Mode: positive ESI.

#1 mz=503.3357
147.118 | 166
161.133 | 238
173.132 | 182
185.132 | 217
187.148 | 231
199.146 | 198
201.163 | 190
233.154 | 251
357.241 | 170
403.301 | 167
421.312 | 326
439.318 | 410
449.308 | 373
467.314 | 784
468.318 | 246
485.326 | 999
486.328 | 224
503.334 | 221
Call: Ion formula C30H47O6+; adduct and structure open. Class: Prenol lipids. Estimated probability 1.00. Retention time: 355 s.
Peak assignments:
  m/z 161.133 C12H17+
  m/z 173.132 C13H17+
  m/z 185.132 C14H17+
  m/z 187.148 C14H19+
  m/z 199.146 C15H19+
  m/z 201.163 C15H21+
  m/z 233.154 C15H21O2+
  m/z 357.241 C23H33O3+
  m/z 421.312 C29H41O2+ (CH6O4 lost)
  m/z 439.318 C29H43O3+ (CH2O2 + H2O lost)
  m/z 467.314 C30H43O4+ (2 H2O lost)
  m/z 485.326 C30H45O5+ (H2O lost)

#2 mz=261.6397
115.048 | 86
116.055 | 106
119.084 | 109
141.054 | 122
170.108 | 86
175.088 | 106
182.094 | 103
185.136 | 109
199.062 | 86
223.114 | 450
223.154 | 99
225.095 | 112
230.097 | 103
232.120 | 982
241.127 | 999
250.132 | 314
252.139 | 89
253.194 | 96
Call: No annotation. Retention time: 319 s.

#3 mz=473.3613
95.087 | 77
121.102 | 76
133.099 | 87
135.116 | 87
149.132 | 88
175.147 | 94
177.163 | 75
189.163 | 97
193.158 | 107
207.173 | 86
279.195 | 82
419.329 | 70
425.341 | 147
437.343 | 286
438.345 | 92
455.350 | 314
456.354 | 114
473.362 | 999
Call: Ion formula C30H49O4+; adduct and structure open. Class: Prenol lipids. Estimated probability 1.00. Retention time: 354 s.
Peak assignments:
  m/z 95.087 C7H11+
  m/z 121.102 C9H13+
  m/z 133.099 C10H13+
  m/z 135.116 C10H15+
  m/z 149.132 C11H17+
  m/z 175.147 C13H19+
  m/z 177.163 C13H21+
  m/z 189.163 C14H21+
  m/z 193.158 C13H21O+
  m/z 207.173 C14H23O+
  m/z 279.195 C17H27O3+
  m/z 419.329 C30H43O+ (3 H2O lost)
  m/z 425.341 C29H45O2+ (CH4O2 lost)
  m/z 437.343 C30H45O2+ (2 H2O lost)
  m/z 455.350 C30H47O3+ (H2O lost)
  m/z 473.362 C30H49O4+ precursor

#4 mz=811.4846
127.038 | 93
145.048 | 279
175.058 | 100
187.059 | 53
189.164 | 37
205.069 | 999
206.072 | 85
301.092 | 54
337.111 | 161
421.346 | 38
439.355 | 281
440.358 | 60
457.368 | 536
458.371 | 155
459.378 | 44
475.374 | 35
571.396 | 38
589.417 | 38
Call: C43H71O14+; most likely C43H70O14 as [M+H]+. No structure assigned. Class: Prenol lipids. Estimated probability 0.92. Retention time: 360 s.
Peak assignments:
  m/z 127.038 C6H7O3+
  m/z 145.048 C6H9O4+
  m/z 175.058 C7H11O5+
  m/z 187.059 C8H11O5+
  m/z 205.069 C8H13O6+
  m/z 301.092 C13H17O8+
  m/z 337.111 C13H21O10+
  m/z 439.355 C30H47O2+
  m/z 457.368 C30H49O3+

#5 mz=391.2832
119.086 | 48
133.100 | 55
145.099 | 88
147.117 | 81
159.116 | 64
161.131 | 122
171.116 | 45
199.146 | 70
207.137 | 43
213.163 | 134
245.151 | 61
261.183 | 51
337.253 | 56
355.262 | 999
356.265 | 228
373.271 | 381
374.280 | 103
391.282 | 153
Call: Ion formula C24H39O4+; adduct and structure open. Class: Steroids and steroid derivatives. Estimated probability 1.00. Retention time: 347 s.
Peak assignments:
  m/z 119.086 C9H11+
  m/z 133.100 C10H13+
  m/z 145.099 C11H13+
  m/z 147.117 C11H15+
  m/z 159.116 C12H15+
  m/z 161.131 C12H17+
  m/z 171.116 C13H15+
  m/z 199.146 C15H19+
  m/z 207.137 C13H19O2+
  m/z 213.163 C16H21+
  m/z 245.151 C16H21O2+
  m/z 261.183 C17H25O2+
  m/z 337.253 C24H33O+ (3 H2O lost)
  m/z 355.262 C24H35O2+ (2 H2O lost)
  m/z 373.271 C24H37O3+ (H2O lost)
  m/z 391.282 C24H39O4+ precursor

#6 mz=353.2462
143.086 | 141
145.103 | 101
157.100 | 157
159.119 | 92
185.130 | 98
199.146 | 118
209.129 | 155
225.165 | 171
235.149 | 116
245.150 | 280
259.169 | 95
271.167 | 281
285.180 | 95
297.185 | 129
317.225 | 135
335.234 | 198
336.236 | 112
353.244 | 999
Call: Ion formula C24H33O2+; adduct and structure open. Class: Steroids and steroid derivatives. Possibly formed in the source. Estimated probability 1.00. Retention time: 321 s.
Peak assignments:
  m/z 143.086 C11H11+
  m/z 157.100 C12H13+
  m/z 185.130 C14H17+
  m/z 199.146 C15H19+
  m/z 225.165 C17H21+
  m/z 235.149 C18H19+
  m/z 245.150 C16H21O2+
  m/z 259.169 C17H23O2+ (C7H10 lost)
  m/z 271.167 C18H23O2+ (C6H10 lost)
  m/z 297.185 C20H25O2+ (C4H8 lost)
  m/z 317.225 C24H29+ (2 H2O lost)
  m/z 335.234 C24H31O+ (H2O lost)
  m/z 353.244 C24H33O2+ precursor

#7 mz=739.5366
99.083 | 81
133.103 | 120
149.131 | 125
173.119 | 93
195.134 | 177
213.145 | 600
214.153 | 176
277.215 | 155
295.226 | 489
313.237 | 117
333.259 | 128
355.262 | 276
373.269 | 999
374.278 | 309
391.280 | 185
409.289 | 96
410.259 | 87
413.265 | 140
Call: Unassigned. Retention time: 301 s.

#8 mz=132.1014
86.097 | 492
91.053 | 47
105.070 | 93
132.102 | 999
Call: C6H14NO2+; most likely C6H13NO2 as [M+H]+. No structure assigned. Estimated probability 0.95. Retention time: 300 s.
Structure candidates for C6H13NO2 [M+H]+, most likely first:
  Isoleucine, CCC(C)C(N)C(=O)O, p=30%
  Leucine, CC(C)CC(N)C(=O)O, p=5%
  something else, p=65%
Peak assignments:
  m/z 86.097 C5H12N+ (CH2O2 lost)
  m/z 132.102 C6H14NO2+ precursor

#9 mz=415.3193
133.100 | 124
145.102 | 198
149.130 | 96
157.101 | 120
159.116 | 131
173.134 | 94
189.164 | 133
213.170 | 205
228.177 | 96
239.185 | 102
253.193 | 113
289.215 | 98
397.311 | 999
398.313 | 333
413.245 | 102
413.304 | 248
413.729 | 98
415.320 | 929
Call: Ion formula C27H43O3+; adduct and structure open. Class: Steroids and steroid derivatives. Estimated probability 0.99. Retention time: 356 s.
Peak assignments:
  m/z 133.100 C10H13+
  m/z 157.101 C12H13+
  m/z 159.116 C12H15+
  m/z 189.164 C14H21+
  m/z 253.193 C19H25+
  m/z 289.215 C19H29O2+
  m/z 397.311 C27H41O2+ (H2O lost)
  m/z 415.320 C27H43O3+ precursor

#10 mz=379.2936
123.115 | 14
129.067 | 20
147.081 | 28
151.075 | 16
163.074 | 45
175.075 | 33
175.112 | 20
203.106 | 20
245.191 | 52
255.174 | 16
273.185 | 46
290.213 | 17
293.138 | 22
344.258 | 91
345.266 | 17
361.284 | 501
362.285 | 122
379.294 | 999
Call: C22H39N2O3+; most likely C22H38N2O3 as [M+H]+. No structure assigned. Estimated probability 0.79. Retention time: 314 s.
Peak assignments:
  m/z 163.074 C10H11O2+
  m/z 175.075 C11H11O2+
  m/z 245.191 C17H25O+
  m/z 344.258 C22H34NO2+ (H2O + NH3 lost)
  m/z 361.284 C22H37N2O2+ (H2O lost)
  m/z 379.294 C22H39N2O3+ precursor

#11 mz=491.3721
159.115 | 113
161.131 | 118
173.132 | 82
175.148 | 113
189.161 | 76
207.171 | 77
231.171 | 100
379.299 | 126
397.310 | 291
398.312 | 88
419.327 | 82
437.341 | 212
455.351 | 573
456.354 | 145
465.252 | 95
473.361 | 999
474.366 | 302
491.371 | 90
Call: Ion formula C30H51O5+; adduct and structure open. Estimated probability 1.00. Retention time: 351 s.
Peak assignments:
  m/z 159.115 C12H15+
  m/z 161.131 C12H17+
  m/z 173.132 C13H17+
  m/z 175.148 C13H19+
  m/z 189.161 C14H21+
  m/z 207.171 C14H23O+
  m/z 379.299 C27H39O+
  m/z 397.310 C27H41O2+ (C3H10O3 lost)
  m/z 419.327 C30H43O+ (H8O4 lost)
  m/z 437.341 C30H45O2+ (3 H2O lost)
  m/z 455.351 C30H47O3+ (2 H2O lost)
  m/z 473.361 C30H49O4+ (H2O lost)
  m/z 491.371 C30H51O5+ precursor

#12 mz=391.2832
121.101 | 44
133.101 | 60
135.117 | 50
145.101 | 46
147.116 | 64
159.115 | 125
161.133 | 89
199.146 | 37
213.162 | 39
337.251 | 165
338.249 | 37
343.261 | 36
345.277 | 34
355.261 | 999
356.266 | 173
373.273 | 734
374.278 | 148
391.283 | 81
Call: Ion formula C24H39O4+; adduct and structure open. Class: Steroids and steroid derivatives. Estimated probability 1.00. Retention time: 312 s.
Peak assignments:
  m/z 121.101 C9H13+
  m/z 133.101 C10H13+
  m/z 135.117 C10H15+
  m/z 145.101 C11H13+
  m/z 147.116 C11H15+
  m/z 159.115 C12H15+
  m/z 161.133 C12H17+
  m/z 337.251 C24H33O+ (3 H2O lost)
  m/z 355.261 C24H35O2+ (2 H2O lost)
  m/z 373.273 C24H37O3+ (H2O lost)
  m/z 391.283 C24H39O4+ precursor

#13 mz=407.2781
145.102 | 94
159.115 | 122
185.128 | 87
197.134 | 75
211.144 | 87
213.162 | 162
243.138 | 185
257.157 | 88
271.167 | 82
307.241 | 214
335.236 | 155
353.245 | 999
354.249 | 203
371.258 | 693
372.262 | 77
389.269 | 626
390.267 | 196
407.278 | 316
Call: [M+H]+ of C24H38O5. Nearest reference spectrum 3-alpha-7-beta-12-keto, CC(CCC(=O)O)C1CCC2C3C(O)CC4CC(O)CCC4(C)C3CC(=O)C12C; the fit is partial, so an isomer is as likely. Compound class: Lipids and lipid-like molecules > Steroids and steroid derivatives. Retention time: 321 s.
Peak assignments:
  m/z 145.102 C11H13+
  m/z 159.115 C12H15+
  m/z 213.162 C16H21+
  m/z 307.241 C23H31+
  m/z 335.236 C24H31O+ (H8O4 lost)
  m/z 353.245 C24H33O2+ (3 H2O lost)
  m/z 371.258 C24H35O3+ (2 H2O lost)
  m/z 389.269 C24H37O4+ (H2O lost)
  m/z 407.278 C24H39O5+ precursor

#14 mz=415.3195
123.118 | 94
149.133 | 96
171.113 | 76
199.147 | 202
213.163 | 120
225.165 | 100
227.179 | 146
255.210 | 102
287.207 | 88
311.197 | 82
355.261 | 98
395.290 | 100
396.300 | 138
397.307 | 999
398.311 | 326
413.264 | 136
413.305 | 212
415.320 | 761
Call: Ion formula C27H43O3+; adduct and structure open. Class: Steroids and steroid derivatives. Estimated probability 0.97. Retention time: 355 s.
Peak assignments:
  m/z 123.118 C9H15+
  m/z 149.133 C11H17+
  m/z 199.147 C15H19+
  m/z 213.163 C16H21+
  m/z 227.179 C17H23+
  m/z 255.210 C19H27+
  m/z 355.261 C24H35O2+ (C3H8O lost)
  m/z 397.307 C27H41O2+ (H2O lost)
  m/z 415.320 C27H43O3+ precursor

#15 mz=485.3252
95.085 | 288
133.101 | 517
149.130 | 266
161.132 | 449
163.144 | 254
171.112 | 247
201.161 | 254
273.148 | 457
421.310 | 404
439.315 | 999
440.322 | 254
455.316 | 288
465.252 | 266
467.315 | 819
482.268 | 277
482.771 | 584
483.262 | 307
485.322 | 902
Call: Ion formula C30H45O5+; adduct and structure open. Estimated probability 0.94. Retention time: 352 s.
Peak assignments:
  m/z 95.085 C7H11+
  m/z 133.101 C10H13+
  m/z 149.130 C11H17+
  m/z 161.132 C12H17+
  m/z 201.161 C15H21+
  m/z 273.148 C17H21O3+
  m/z 421.310 C29H41O2+ (CH2O2 + H2O lost)
  m/z 439.315 C29H43O3+ (CH2O2 lost)
  m/z 455.316 C29H43O4+ (CH2O lost)
  m/z 467.315 C30H43O4+ (H2O lost)
  m/z 485.322 C30H45O5+ precursor

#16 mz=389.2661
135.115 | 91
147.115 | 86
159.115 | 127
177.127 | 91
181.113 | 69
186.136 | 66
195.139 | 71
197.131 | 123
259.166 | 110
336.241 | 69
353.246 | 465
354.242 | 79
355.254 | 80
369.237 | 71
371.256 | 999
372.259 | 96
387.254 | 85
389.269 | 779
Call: Tentative composition C24H37O4+. Possibly formed in the source. Estimated probability 0.81. Retention time: 341 s.
Peak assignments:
  m/z 135.115 C10H15+
  m/z 147.115 C11H15+
  m/z 159.115 C12H15+
  m/z 177.127 C12H17O+
  m/z 197.131 C15H17+
  m/z 259.166 C17H23O2+
  m/z 353.246 C24H33O2+ (2 H2O lost)
  m/z 371.256 C24H35O3+ (H2O lost)
  m/z 389.269 C24H37O4+ precursor

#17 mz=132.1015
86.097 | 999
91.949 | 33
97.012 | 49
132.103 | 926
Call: C6H14NO2+; most likely C6H13NO2 as [M+H]+. No structure assigned. Estimated probability 0.90. Retention time: 306 s.
Structure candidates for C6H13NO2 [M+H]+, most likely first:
  Isoleucine, CCC(C)C(N)C(=O)O, p=30%
  Leucine, CC(C)CC(N)C(=O)O, p=5%
  something else, p=65%
Peak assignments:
  m/z 86.097 C5H12N+ (CH2O2 lost)
  m/z 132.103 C6H14NO2+ precursor

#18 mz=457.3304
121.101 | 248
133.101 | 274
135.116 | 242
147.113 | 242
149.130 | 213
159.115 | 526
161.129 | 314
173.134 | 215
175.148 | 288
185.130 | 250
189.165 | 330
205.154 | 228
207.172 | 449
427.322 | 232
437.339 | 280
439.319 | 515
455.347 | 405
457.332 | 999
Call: Ion formula C29H45O4+; adduct and structure open. Estimated probability 0.96. Retention time: 351 s.
Peak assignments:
  m/z 121.101 C9H13+
  m/z 133.101 C10H13+
  m/z 135.116 C10H15+
  m/z 149.130 C11H17+
  m/z 159.115 C12H15+
  m/z 175.148 C13H19+
  m/z 185.130 C14H17+
  m/z 189.165 C14H21+
  m/z 207.172 C14H23O+
  m/z 427.322 C28H43O3+ (CH2O lost)
  m/z 439.319 C29H43O3+ (H2O lost)
  m/z 457.332 C29H45O4+ precursor

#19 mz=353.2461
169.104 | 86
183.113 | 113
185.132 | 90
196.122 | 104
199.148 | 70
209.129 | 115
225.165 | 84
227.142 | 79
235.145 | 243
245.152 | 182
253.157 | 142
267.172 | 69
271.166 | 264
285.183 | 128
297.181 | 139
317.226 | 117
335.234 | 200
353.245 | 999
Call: Ion formula C24H33O2+; adduct and structure open. Class: Steroids and steroid derivatives. Possibly formed in the source. Estimated probability 1.00. Retention time: 319 s.
Peak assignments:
  m/z 185.132 C14H17+
  m/z 199.148 C15H19+
  m/z 209.129 C16H17+
  m/z 227.142 C16H19O+
  m/z 235.145 C18H19+
  m/z 245.152 C16H21O2+
  m/z 253.157 C18H21O+
  m/z 267.172 C19H23O+ (C5H10O lost)
  m/z 271.166 C18H23O2+ (C6H10 lost)
  m/z 285.183 C19H25O2+ (C5H8 lost)
  m/z 297.181 C20H25O2+ (C4H8 lost)
  m/z 317.226 C24H29+ (2 H2O lost)
  m/z 335.234 C24H31O+ (H2O lost)
  m/z 353.245 C24H33O2+ precursor

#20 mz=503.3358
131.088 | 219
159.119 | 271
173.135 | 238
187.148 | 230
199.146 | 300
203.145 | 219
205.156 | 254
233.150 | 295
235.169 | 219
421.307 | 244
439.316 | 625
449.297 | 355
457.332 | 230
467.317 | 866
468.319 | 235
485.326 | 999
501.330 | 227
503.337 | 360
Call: Ion formula C30H47O6+; adduct and structure open. Estimated probability 0.96. Retention time: 354 s.
Peak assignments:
  m/z 187.148 C14H19+
  m/z 199.146 C15H19+
  m/z 205.156 C14H21O+
  m/z 233.150 C15H21O2+
  m/z 235.169 C15H23O2+
  m/z 421.307 C29H41O2+ (CH6O4 lost)
  m/z 439.316 C29H43O3+ (CH2O2 + H2O lost)
  m/z 457.332 C29H45O4+ (CH2O2 lost)
  m/z 467.317 C30H43O4+ (2 H2O lost)
  m/z 485.326 C30H45O5+ (H2O lost)

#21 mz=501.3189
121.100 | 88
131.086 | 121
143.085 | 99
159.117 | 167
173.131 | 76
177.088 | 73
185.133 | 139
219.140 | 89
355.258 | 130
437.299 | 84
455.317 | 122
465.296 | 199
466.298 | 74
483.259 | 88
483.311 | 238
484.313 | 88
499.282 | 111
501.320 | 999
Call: Ion formula C30H45O6+; adduct and structure open. Estimated probability 0.95. Retention time: 309 s.
Peak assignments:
  m/z 121.100 C9H13+
  m/z 131.086 C10H11+
  m/z 143.085 C11H11+
  m/z 159.117 C12H15+
  m/z 173.131 C13H17+
  m/z 185.133 C14H17+
  m/z 355.258 C24H35O2+
  m/z 437.299 C29H41O3+ (CH2O2 + H2O lost)
  m/z 455.317 C29H43O4+ (CH2O2 lost)
  m/z 465.296 C30H41O4+ (2 H2O lost)
  m/z 483.311 C30H43O5+ (H2O lost)
  m/z 501.320 C30H45O6+ precursor

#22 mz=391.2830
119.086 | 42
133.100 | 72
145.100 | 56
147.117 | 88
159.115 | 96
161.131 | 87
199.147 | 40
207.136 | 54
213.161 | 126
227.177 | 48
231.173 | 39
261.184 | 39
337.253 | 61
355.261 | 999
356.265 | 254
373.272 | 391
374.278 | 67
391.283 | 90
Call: Ion formula C24H39O4+; adduct and structure open. Estimated probability 1.00. Retention time: 348 s.
Peak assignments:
  m/z 119.086 C9H11+
  m/z 133.100 C10H13+
  m/z 145.100 C11H13+
  m/z 147.117 C11H15+
  m/z 159.115 C12H15+
  m/z 161.131 C12H17+
  m/z 207.136 C13H19O2+
  m/z 213.161 C16H21+
  m/z 227.177 C17H23+
  m/z 337.253 C24H33O+ (3 H2O lost)
  m/z 355.261 C24H35O2+ (2 H2O lost)
  m/z 373.272 C24H37O3+ (H2O lost)
  m/z 391.283 C24H39O4+ precursor

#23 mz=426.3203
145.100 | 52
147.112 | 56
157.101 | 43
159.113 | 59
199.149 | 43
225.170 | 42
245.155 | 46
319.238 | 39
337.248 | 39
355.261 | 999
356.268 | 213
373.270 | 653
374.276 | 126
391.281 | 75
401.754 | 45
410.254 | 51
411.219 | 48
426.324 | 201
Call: C24H40O5, [M+NH4]+: cholic acid or an isomer (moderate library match). CC(CCC(=O)O)C1CCC2C3C(O)CC4CC(O)CCC4(C)C3CC(O)C12C. Retention time: 350 s.
Peak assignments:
  m/z 145.100 C11H13+
  m/z 157.101 C12H13+
  m/z 337.248 C24H33O+ (H11NO4 lost)
  m/z 355.261 C24H35O2+ (H9NO3 lost)
  m/z 373.270 C24H37O3+ (2 H2O + NH3 lost)
  m/z 391.281 C24H39O4+ (H2O + NH3 lost)
  m/z 426.324 C24H44NO5+ precursor

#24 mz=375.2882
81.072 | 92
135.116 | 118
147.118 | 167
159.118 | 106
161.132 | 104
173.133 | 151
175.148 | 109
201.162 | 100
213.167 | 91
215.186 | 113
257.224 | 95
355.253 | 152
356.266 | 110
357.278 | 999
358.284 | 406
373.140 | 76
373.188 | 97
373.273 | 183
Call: Ion formula C24H39O3+; adduct and structure open. Class: Steroids and steroid derivatives. Estimated probability 1.00. Retention time: 341 s.
Peak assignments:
  m/z 135.116 C10H15+
  m/z 161.132 C12H17+
  m/z 173.133 C13H17+
  m/z 175.148 C13H19+
  m/z 201.162 C15H21+
  m/z 257.224 C19H29+
  m/z 357.278 C24H37O2+ (H2O lost)

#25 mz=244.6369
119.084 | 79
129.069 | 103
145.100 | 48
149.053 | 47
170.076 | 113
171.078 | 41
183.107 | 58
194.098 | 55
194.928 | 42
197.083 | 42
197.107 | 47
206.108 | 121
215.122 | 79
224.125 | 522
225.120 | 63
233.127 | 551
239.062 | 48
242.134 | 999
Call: Not annotated. Retention time: 350 s.

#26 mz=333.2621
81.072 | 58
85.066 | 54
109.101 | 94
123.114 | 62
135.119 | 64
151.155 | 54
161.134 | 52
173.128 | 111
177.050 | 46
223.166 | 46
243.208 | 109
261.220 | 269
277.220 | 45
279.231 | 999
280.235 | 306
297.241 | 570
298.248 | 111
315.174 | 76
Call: C18H37O5+; most likely C18H36O5 as [M+H]+. No structure assigned. Class: Fatty Acyls. Estimated probability 0.95. Retention time: 298 s.
Peak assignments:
  m/z 85.066 C5H9O+
  m/z 109.101 C8H13+
  m/z 243.208 C18H27+ (H10O5 lost)
  m/z 261.220 C18H29O+ (H8O4 lost)
  m/z 279.231 C18H31O2+ (3 H2O lost)
  m/z 297.241 C18H33O3+ (2 H2O lost)

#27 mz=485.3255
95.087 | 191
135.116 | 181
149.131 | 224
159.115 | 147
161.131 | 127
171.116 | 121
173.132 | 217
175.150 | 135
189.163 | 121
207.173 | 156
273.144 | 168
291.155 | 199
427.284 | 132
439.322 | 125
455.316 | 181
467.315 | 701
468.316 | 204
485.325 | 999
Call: Ion formula C30H45O5+; adduct and structure open. Estimated probability 1.00. Retention time: 317 s.
Peak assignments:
  m/z 95.087 C7H11+
  m/z 135.116 C10H15+
  m/z 149.131 C11H17+
  m/z 159.115 C12H15+
  m/z 161.131 C12H17+
  m/z 171.116 C13H15+
  m/z 173.132 C13H17+
  m/z 189.163 C14H21+
  m/z 207.173 C14H23O+
  m/z 291.155 C17H23O4+
  m/z 427.284 C27H39O4+ (C3H6O lost)
  m/z 439.322 C29H43O3+ (CH2O2 lost)
  m/z 455.316 C29H43O4+ (CH2O lost)
  m/z 467.315 C30H43O4+ (H2O lost)
  m/z 485.325 C30H45O5+ precursor

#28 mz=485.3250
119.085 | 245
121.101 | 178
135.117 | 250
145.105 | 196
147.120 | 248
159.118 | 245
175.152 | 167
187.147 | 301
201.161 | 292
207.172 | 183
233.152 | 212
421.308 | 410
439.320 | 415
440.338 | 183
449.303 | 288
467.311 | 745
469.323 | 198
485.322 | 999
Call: Ion formula C30H45O5+; adduct and structure open. Estimated probability 0.99. Retention time: 355 s.
Peak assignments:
  m/z 119.085 C9H11+
  m/z 121.101 C9H13+
  m/z 135.117 C10H15+
  m/z 187.147 C14H19+
  m/z 201.161 C15H21+
  m/z 207.172 C14H23O+
  m/z 233.152 C15H21O2+
  m/z 421.308 C29H41O2+ (CH2O2 + H2O lost)
  m/z 439.320 C29H43O3+ (CH2O2 lost)
  m/z 449.303 C30H41O3+ (2 H2O lost)
  m/z 467.311 C30H43O4+ (H2O lost)
  m/z 485.322 C30H45O5+ precursor

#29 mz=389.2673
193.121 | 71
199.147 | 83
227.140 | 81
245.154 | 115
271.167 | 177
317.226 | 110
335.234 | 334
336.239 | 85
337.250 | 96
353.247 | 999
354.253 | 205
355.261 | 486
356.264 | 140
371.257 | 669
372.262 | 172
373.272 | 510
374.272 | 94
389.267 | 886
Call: Ion formula C24H37O4+; adduct and structure open. Class: Steroids and steroid derivatives. Estimated probability 1.00. Retention time: 320 s.
Peak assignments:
  m/z 193.121 C12H17O2+
  m/z 199.147 C15H19+
  m/z 227.140 C16H19O+
  m/z 245.154 C16H21O2+
  m/z 271.167 C18H23O2+
  m/z 317.226 C24H29+ (H8O4 lost)
  m/z 335.234 C24H31O+ (3 H2O lost)
  m/z 353.247 C24H33O2+ (2 H2O lost)
  m/z 371.257 C24H35O3+ (H2O lost)
  m/z 389.267 C24H37O4+ precursor

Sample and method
Organism or sample type: Mus musculus
MS platform: maXis
Preparation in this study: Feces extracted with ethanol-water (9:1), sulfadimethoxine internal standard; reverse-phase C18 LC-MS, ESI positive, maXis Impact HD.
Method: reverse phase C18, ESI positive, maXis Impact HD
Time: 2 months
Material: feces
Extract: ethanol-water (9:1)
Strain: C57Bl/6
Treatment: normal chow diet
Antibiotics: none
Genotype: Iga knockout
Health: no IgA
Dataset: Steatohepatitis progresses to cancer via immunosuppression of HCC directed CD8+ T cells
